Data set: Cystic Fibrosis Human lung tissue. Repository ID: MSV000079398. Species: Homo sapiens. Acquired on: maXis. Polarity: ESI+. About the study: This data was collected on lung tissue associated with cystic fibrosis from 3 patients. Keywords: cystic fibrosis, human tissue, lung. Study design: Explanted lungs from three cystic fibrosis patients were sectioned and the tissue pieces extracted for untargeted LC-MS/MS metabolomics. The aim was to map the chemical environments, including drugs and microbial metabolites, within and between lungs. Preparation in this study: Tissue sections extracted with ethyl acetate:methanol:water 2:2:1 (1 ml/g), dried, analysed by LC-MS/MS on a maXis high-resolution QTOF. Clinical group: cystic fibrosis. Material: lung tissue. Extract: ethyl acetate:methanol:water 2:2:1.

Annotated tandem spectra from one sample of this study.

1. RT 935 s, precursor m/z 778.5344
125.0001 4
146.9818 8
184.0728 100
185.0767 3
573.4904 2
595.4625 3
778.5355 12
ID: Ion formula C42H78NNaO8P+; adduct and structure open. Likely class: Glycerophospholipids. Another ion of the same compound would help confirm this.

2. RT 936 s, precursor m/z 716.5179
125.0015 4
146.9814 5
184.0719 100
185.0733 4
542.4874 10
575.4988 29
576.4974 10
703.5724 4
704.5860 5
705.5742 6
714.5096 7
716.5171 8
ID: Ion formula C39H75NO8P+; adduct and structure open. Likely class: Glycerophospholipids.
Annotated peaks: 575.4988 C37H67O4+ loss of C2H8NO4P; 576.4974 C36H66NO4+ loss of C3H9O4P

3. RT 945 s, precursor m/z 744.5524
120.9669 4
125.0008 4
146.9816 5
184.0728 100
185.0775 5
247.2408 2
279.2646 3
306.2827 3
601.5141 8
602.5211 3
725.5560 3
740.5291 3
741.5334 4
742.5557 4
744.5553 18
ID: C41H79NO8P+; most likely C41H78NO8P as [M+H]+. No structure assigned. Likely class: Glycerophospholipids.
Annotated peaks: 120.9669 C2H2O4P+; 744.5553 C41H79NO8P+ (precursor)

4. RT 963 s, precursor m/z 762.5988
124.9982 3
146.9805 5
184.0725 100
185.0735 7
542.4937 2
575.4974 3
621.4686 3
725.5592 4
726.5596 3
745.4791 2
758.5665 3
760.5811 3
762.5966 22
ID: Lipid PC 34:0 (C42H84NO8P, [M+H]+); chains and positions are not fixed.

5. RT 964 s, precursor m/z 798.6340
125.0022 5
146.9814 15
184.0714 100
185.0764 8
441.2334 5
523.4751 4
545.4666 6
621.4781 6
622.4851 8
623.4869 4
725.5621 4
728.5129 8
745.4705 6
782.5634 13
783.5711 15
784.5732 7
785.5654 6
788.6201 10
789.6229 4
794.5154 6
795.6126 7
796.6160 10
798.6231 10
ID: C46H89NO7P+; most likely C46H88NO7P as [M+H]+. No structure assigned. Likely class: Glycerophospholipids.
Annotated peaks: 545.4666 C32H66O4P+

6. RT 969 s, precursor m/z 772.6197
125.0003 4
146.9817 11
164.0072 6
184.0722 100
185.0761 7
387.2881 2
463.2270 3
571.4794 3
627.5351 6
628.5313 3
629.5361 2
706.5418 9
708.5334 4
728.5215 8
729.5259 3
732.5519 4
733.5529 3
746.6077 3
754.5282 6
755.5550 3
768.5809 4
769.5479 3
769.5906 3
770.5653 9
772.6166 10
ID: C44H87NO7P+; most likely C44H86NO7P as [M+H]+. No structure assigned. Likely class: Glycerophospholipids.
Annotated peaks: 627.5351 C41H71O4+ loss of C3H16NO3P; 772.6166 C44H87NO7P+ (precursor)
